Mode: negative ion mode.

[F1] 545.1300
pico m/z 133.0294, int. 10 [C8H5O2-] / pico m/z 177.0193, int. 100 [C9H5O4-] / pico m/z 283.0611, int. 8 [C16H11O5-] / pico m/z 295.0608, int. 7 [C17H11O5-] / pico m/z 297.0764, int. 10 [C17H13O5-] / pico m/z 311.0556, int. 8 [C17H11O6-] / pico m/z 351.0510, int. 6 [C19H11O7-] / pico m/z 353.0665, int. 22 [C19H13O7-] / pico m/z 369.0609, int. 11 [C19H13O8-] / pico m/z 383.0770, int. 13 [C20H15O8-] / pico m/z 399.0730, int. 8 [C20H15O9-] / pico m/z 443.0988, int. 12 [C22H19O10-] / pico m/z 459.0934, int. 17 [C22H19O11- loss of C4H6O2] / pico m/z 545.1301, int. 76 [C26H25O13- precursor].
Which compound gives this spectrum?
Ion C26H25O13-, likely [M-H]- of C26H26O13; structure open. Collision energy 27.5.

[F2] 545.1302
pico m/z 177.0193, int. 22 [C9H5O4-] / pico m/z 283.0612, int. 12 [C16H11O5-] / pico m/z 295.0612, int. 9 [C17H11O5-] / pico m/z 297.0768, int. 18 [C17H13O5-] / pico m/z 311.0558, int. 10 [C17H11O6-] / pico m/z 323.0561, int. 10 [C18H11O6-] / pico m/z 325.0717, int. 7 [C18H13O6-] / pico m/z 353.0667, int. 29 [C19H13O7-] / pico m/z 369.0614, int. 17 [C19H13O8-] / pico m/z 383.0768, int. 16 [C20H15O8-] / pico m/z 399.0720, int. 12 [C20H15O9-] / pico m/z 443.0981, int. 17 [C22H19O10-] / pico m/z 459.0930, int. 23 [C22H19O11- loss of C4H6O2] / pico m/z 545.1299, int. 100 [C26H25O13- precursor].
Best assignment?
Ion C26H25O13-, likely [M-H]- of C26H26O13; structure open. Collision energy 27.5.

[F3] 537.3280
pico m/z 57.0345, int. 2 / pico m/z 59.0138, int. 4 [C2H3O2-] / pico m/z 61.9883, int. 9 / pico m/z 71.0138, int. 2 / pico m/z 185.1184, int. 2 / pico m/z 329.2335, int. 2 / pico m/z 357.2646, int. 7 [C20H37O5-] / pico m/z 373.2595, int. 2 / pico m/z 375.2749, int. 100 [C20H39O6-] / pico m/z 376.2786, int. 4 / pico m/z 389.2904, int. 2 / pico m/z 537.3286, int. 5 [C26H49O11- precursor].
What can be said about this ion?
Ion formula probably C26H49O11-. Collision energy 27.5.

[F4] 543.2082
pico m/z 57.0345, int. 58 [C3H5O-] / pico m/z 59.0138, int. 100 [C2H3O2-] / pico m/z 71.0138, int. 31 [C3H3O2-] / pico m/z 73.0294, int. 51 [C3H5O2-] / pico m/z 89.0244, int. 33 [C3H5O3-] / pico m/z 99.0452, int. 51 [C5H7O2-] / pico m/z 101.0244, int. 57 [C4H5O3-] / pico m/z 113.0246, int. 23 [C5H5O3-] / pico m/z 119.0353, int. 16 [C4H7O4-] / pico m/z 123.0453, int. 17 [C7H7O2-] / pico m/z 125.0244, int. 41 [C6H5O3-] / pico m/z 161.0455, int. 19 [C6H9O5-] / pico m/z 179.0564, int. 16 [C6H11O6-] / pico m/z 543.2080, int. 20 [C25H35O13- precursor].
Best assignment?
The ion is C25H35O13-. Collision energy 27.5.

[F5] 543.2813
pico m/z 57.0345, int. 23 [C3H5O-] / pico m/z 59.0138, int. 24 [C2H3O2-] / pico m/z 99.0089, int. 29 [C4H3O3-] / pico m/z 99.0452, int. 23 [C5H7O2-] / pico m/z 101.0244, int. 9 [C4H5O3-] / pico m/z 125.0971, int. 11 [C8H13O-] / pico m/z 163.1131, int. 10 [C11H15O-] / pico m/z 181.1234, int. 21 [C11H17O2-] / pico m/z 199.1341, int. 14 [C11H19O3-] / pico m/z 207.1025, int. 43 [C12H15O3-] / pico m/z 225.1132, int. 63 [C12H17O4-] / pico m/z 243.1236, int. 59 [C12H19O5-] / pico m/z 317.1606, int. 32 [C15H25O7-] / pico m/z 543.2804, int. 100 [C27H43O11- precursor].
Best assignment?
The ion is C27H43O11-. Collision energy 27.5.

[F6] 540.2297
pico m/z 57.0345, int. 25 [C3H5O-] / pico m/z 59.0138, int. 28 [C2H3O2-] / pico m/z 61.9883, int. 100 / pico m/z 71.0138, int. 9 [C3H3O2-] / pico m/z 73.0293, int. 7 [C3H5O2-] / pico m/z 83.0138, int. 4 [C4H3O2-] / pico m/z 89.0242, int. 4 / pico m/z 99.0452, int. 28 [C5H7O2-] / pico m/z 101.0244, int. 18 [C4H5O3-] / pico m/z 113.0247, int. 6 [C5H5O3-] / pico m/z 123.0451, int. 6 [C7H7O2-] / pico m/z 125.0245, int. 14 [C6H5O3-] / pico m/z 161.0454, int. 7 [C6H9O5-] / pico m/z 477.2320, int. 10.
Which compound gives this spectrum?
The ion is best explained as C22H38NO14-. Collision energy 27.5.

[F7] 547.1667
pico m/z 59.0138, int. 22 [C2H3O2-] / pico m/z 71.0138, int. 5 [C3H3O2-] / pico m/z 96.9604, int. 3 / pico m/z 113.0247, int. 3 / pico m/z 117.0347, int. 11 [C8H5O-] / pico m/z 119.0502, int. 38 [C8H7O-] / pico m/z 133.0659, int. 3 / pico m/z 145.0295, int. 100 [C9H5O2-] / pico m/z 161.0606, int. 3 / pico m/z 163.0400, int. 57 [C9H7O3-] / pico m/z 187.0398, int. 5 [C11H7O3-] / pico m/z 205.0506, int. 14 [C11H9O4-] / pico m/z 265.0719, int. 5 [C13H13O6-] / pico m/z 325.0927, int. 71 [C15H17O8-].
Best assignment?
The ion is C23H31O15-. Collision energy 27.5.

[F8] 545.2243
pico m/z 57.0345, int. 66 [C3H5O-] / pico m/z 59.0138, int. 100 [C2H3O2-] / pico m/z 71.0138, int. 45 [C3H3O2-] / pico m/z 73.0295, int. 49 [C3H5O2-] / pico m/z 89.0244, int. 45 [C3H5O3-] / pico m/z 99.0452, int. 63 [C5H7O2-] / pico m/z 101.0244, int. 69 [C4H5O3-] / pico m/z 113.0245, int. 23 [C5H5O3-] / pico m/z 119.0349, int. 20 [C4H7O4-] / pico m/z 125.0244, int. 44 [C6H5O3-] / pico m/z 179.0560, int. 18 [C6H11O6-] / pico m/z 221.1187, int. 20 [C13H17O3-] / pico m/z 401.1816, int. 32 [C19H29O9-] / pico m/z 545.2235, int. 76 [C25H37O13- precursor].
Which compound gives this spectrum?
The ion is C25H37O13-. Collision energy 27.5.

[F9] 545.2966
pico m/z 59.0138, int. 9 [C2H3O2-] / pico m/z 71.0138, int. 5 [C3H3O2-] / pico m/z 89.0244, int. 4 [C3H5O3-] / pico m/z 101.0244, int. 7 [C4H5O3-] / pico m/z 165.1283, int. 3 / pico m/z 181.1236, int. 3 / pico m/z 197.1182, int. 3 / pico m/z 211.1341, int. 3 / pico m/z 247.2066, int. 3 / pico m/z 253.0927, int. 21 [C9H17O8-] / pico m/z 291.1965, int. 34 [C18H27O3-] / pico m/z 309.2070, int. 100 [C18H29O4-] / pico m/z 310.2105, int. 2 / pico m/z 545.2964, int. 16 [C27H45O11- precursor].
What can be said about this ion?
The ion is C27H45O11-. Collision energy 27.5.

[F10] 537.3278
pico m/z 57.0345, int. 2 [C3H5O-] / pico m/z 59.0138, int. 18 [C2H3O2-] / pico m/z 61.9883, int. 3 / pico m/z 71.0138, int. 9 [C3H3O2-] / pico m/z 73.0295, int. 1 [C3H5O2-] / pico m/z 85.0295, int. 2 [C4H5O2-] / pico m/z 89.0245, int. 5 [C3H5O3-] / pico m/z 101.0244, int. 6 [C4H5O3-] / pico m/z 113.0247, int. 3 [C5H5O3-] / pico m/z 119.0350, int. 2 [C4H7O4-] / pico m/z 357.2645, int. 11 [C20H37O5-] / pico m/z 375.2749, int. 13 [C20H39O6-] / pico m/z 519.3192, int. 1 [C26H47O10- loss of H2O] / pico m/z 537.3280, int. 100 [C26H49O11- precursor].
What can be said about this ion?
The ion is C26H49O11-. Collision energy 27.5.

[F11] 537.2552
pico m/z 57.0345, int. 51 [C3H5O-] / pico m/z 59.0138, int. 17 [C2H3O2-] / pico m/z 71.0138, int. 3 / pico m/z 73.0294, int. 3 / pico m/z 85.0296, int. 3 / pico m/z 87.0451, int. 26 [C4H7O2-] / pico m/z 99.0452, int. 37 [C5H7O2-] / pico m/z 101.0245, int. 10 [C4H5O3-] / pico m/z 103.0401, int. 100 [C4H7O3-] / pico m/z 125.0245, int. 19 [C6H5O3-] / pico m/z 329.2332, int. 7 [C18H33O5-] / pico m/z 537.2516, int. 5 [C24H41O13- precursor].
What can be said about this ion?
The ion is C24H41O13-. Collision energy 27.5.

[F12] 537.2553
pico m/z 57.0345, int. 44 [C3H5O-] / pico m/z 59.0138, int. 28 [C2H3O2-] / pico m/z 71.0138, int. 4 / pico m/z 85.0295, int. 3 / pico m/z 99.0452, int. 37 [C5H7O2-] / pico m/z 101.0245, int. 11 [C4H5O3-] / pico m/z 103.0401, int. 100 [C4H7O3-] / pico m/z 125.0245, int. 19 [C6H5O3-] / pico m/z 145.0294, int. 4 / pico m/z 537.2513, int. 6 [C24H41O13- precursor].
Best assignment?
The ion is C24H41O13-. Collision energy 27.5.

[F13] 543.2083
pico m/z 57.0345, int. 79 [C3H5O-] / pico m/z 59.0138, int. 100 [C2H3O2-] / pico m/z 71.0138, int. 44 [C3H3O2-] / pico m/z 73.0294, int. 56 [C3H5O2-] / pico m/z 89.0244, int. 39 [C3H5O3-] / pico m/z 99.0451, int. 58 [C5H7O2-] / pico m/z 101.0244, int. 71 [C4H5O3-] / pico m/z 113.0244, int. 22 [C5H5O3-] / pico m/z 119.0349, int. 24 [C4H7O4-] / pico m/z 125.0244, int. 41 [C6H5O3-] / pico m/z 201.0918, int. 21 [C13H13O2-] / pico m/z 219.1025, int. 51 [C13H15O3-] / pico m/z 399.1658, int. 41 [C19H27O9-] / pico m/z 543.2103, int. 28 [C25H35O13- precursor].
What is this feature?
The ion is C25H35O13-. Collision energy 27.5.

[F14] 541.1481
pico m/z 59.0136, int. 2 / pico m/z 135.0452, int. 2 / pico m/z 136.0166, int. 26 [C7H4O3-•] / pico m/z 137.0244, int. 15 [C7H5O3-] / pico m/z 151.0400, int. 38 [C8H7O3-] / pico m/z 283.0978, int. 2 / pico m/z 325.1069, int. 2 / pico m/z 343.1184, int. 100 [C19H19O6-] / pico m/z 344.1206, int. 4 / pico m/z 505.1718, int. 27 [C25H29O11- loss of HCl].
What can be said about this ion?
Ion C25H30ClO11-, likely [M+Cl]- of C25H30O11; structure open. Collision energy 27.5.

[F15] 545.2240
pico m/z 57.0345, int. 58 [C3H5O-] / pico m/z 59.0138, int. 100 [C2H3O2-] / pico m/z 71.0138, int. 31 [C3H3O2-] / pico m/z 73.0295, int. 37 [C3H5O2-] / pico m/z 89.0244, int. 25 [C3H5O3-] / pico m/z 99.0452, int. 58 [C5H7O2-] / pico m/z 101.0244, int. 52 [C4H5O3-] / pico m/z 125.0245, int. 43 [C6H5O3-] / pico m/z 161.0456, int. 16 [C6H9O5-] / pico m/z 179.1078, int. 28 [C11H15O2-] / pico m/z 203.1083, int. 15 [C13H15O2-] / pico m/z 221.1179, int. 25 [C13H17O3-] / pico m/z 401.1813, int. 34 [C19H29O9-] / pico m/z 545.2219, int. 41 [C25H37O13- precursor].
Which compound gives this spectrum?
Ion C25H37O13-, likely [M-H]- of C25H38O13; structure open. Collision energy 27.5.

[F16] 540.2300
pico m/z 57.0345, int. 21 [C3H5O-] / pico m/z 59.0138, int. 20 [C2H3O2-] / pico m/z 61.9883, int. 100 / pico m/z 71.0138, int. 6 [C3H3O2-] / pico m/z 73.0295, int. 10 [C3H5O2-] / pico m/z 89.0244, int. 4 / pico m/z 99.0452, int. 27 [C5H7O2-] / pico m/z 101.0244, int. 17 [C4H5O3-] / pico m/z 113.0245, int. 6 [C5H5O3-] / pico m/z 123.0454, int. 6 [C7H7O2-] / pico m/z 125.0245, int. 14 [C6H5O3-] / pico m/z 143.0353, int. 3 / pico m/z 161.0455, int. 6 [C6H9O5-] / pico m/z 477.2339, int. 11.
Annotation?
Precursor ion composition C22H38NO14-; no structure assigned. Collision energy 27.5.

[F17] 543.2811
pico m/z 57.0345, int. 69 [C3H5O-] / pico m/z 59.0138, int. 100 [C2H3O2-] / pico m/z 61.9883, int. 11 / pico m/z 71.0138, int. 20 [C3H3O2-] / pico m/z 73.0295, int. 11 [C3H5O2-] / pico m/z 85.0296, int. 8 [C4H5O2-] / pico m/z 99.0452, int. 83 [C5H7O2-] / pico m/z 101.0244, int. 36 [C4H5O3-] / pico m/z 113.0245, int. 9 [C5H5O3-] / pico m/z 125.0244, int. 34 [C6H5O3-] / pico m/z 161.0458, int. 10 [C6H9O5-] / pico m/z 399.2400, int. 20 [C21H35O7-] / pico m/z 441.2499, int. 7 [C23H37O8-] / pico m/z 543.2819, int. 18 [C27H43O11- precursor].
Best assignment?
The ion is C27H43O11-. Collision energy 27.5.

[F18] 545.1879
pico m/z 57.0345, int. 34 [C3H5O-] / pico m/z 59.0138, int. 100 [C2H3O2-] / pico m/z 71.0138, int. 38 [C3H3O2-] / pico m/z 89.0244, int. 23 [C3H5O3-] / pico m/z 96.9602, int. 19 / pico m/z 99.0451, int. 25 [C5H7O2-] / pico m/z 101.0244, int. 28 [C4H5O3-] / pico m/z 115.0036, int. 21 [C4H3O4-] / pico m/z 125.0243, int. 19 [C6H5O3-] / pico m/z 133.0144, int. 18 [C4H5O5-] / pico m/z 223.1338, int. 43 [C13H19O3-] / pico m/z 267.1237, int. 76 [C14H19O5-] / pico m/z 353.0669, int. 26 / pico m/z 429.1764, int. 54 [C20H29O10-].
Which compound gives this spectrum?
Ion C24H33O14-, likely [M-H]- of C24H34O14; structure open. Collision energy 27.5.

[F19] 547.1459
pico m/z 59.0138, int. 4 / pico m/z 295.0606, int. 4 [C17H11O5-] / pico m/z 296.0684, int. 4 [C17H12O5-•] / pico m/z 297.0770, int. 13 [C17H13O5-] / pico m/z 311.0568, int. 4 [C17H11O6-] / pico m/z 323.0567, int. 4 [C18H11O6-] / pico m/z 325.0728, int. 7 [C18H13O6-] / pico m/z 353.0668, int. 29 [C19H13O7-] / pico m/z 365.0668, int. 6 [C20H13O7-] / pico m/z 383.0772, int. 26 [C20H15O8-] / pico m/z 413.0873, int. 4 [C21H17O9-] / pico m/z 457.1140, int. 12 [C23H21O10- loss of C3H6O3] / pico m/z 487.1259, int. 4 / pico m/z 547.1460, int. 100 [C26H27O13- precursor].
Which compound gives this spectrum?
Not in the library, but it fragments like Schaftoside (O=c1cc(-c2ccc(O)cc2)oc2c(C3OCC(O)C(O)C3O)c(O)c(C3OC(CO)C(O)C(O)C3O)c(O)c12) offset by -15.9949 = -O. (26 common, 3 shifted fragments) That gives C26H28O13 ([M-H]-). Probably one oxygen fewer (a deoxy form); the site is not known. Treat the relationship as a lead only. Collision energy 27.5.

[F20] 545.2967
pico m/z 59.0138, int. 14 [C2H3O2-] / pico m/z 71.0138, int. 8 [C3H3O2-] / pico m/z 89.0245, int. 8 [C3H5O3-] / pico m/z 97.0295, int. 10 [C5H5O2-] / pico m/z 101.0245, int. 9 [C4H5O3-] / pico m/z 113.0246, int. 5 [C5H5O3-] / pico m/z 161.0456, int. 5 [C6H9O5-] / pico m/z 171.1029, int. 7 [C9H15O3-] / pico m/z 195.1389, int. 9 [C12H19O2-] / pico m/z 197.1181, int. 7 [C11H17O3-] / pico m/z 221.1545, int. 5 [C14H21O2-] / pico m/z 253.0928, int. 43 [C9H17O8-] / pico m/z 291.1965, int. 25 [C18H27O3-] / pico m/z 309.2070, int. 100 [C18H29O4-].
Best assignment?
The ion is C27H45O11-. Collision energy 27.5.

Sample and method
Species named by the depositors: Pinellia ternata
Acquired on: Q Exactive
Title: Reference metabolome of Pinellia ternata, several tissues, redundant spectra removed
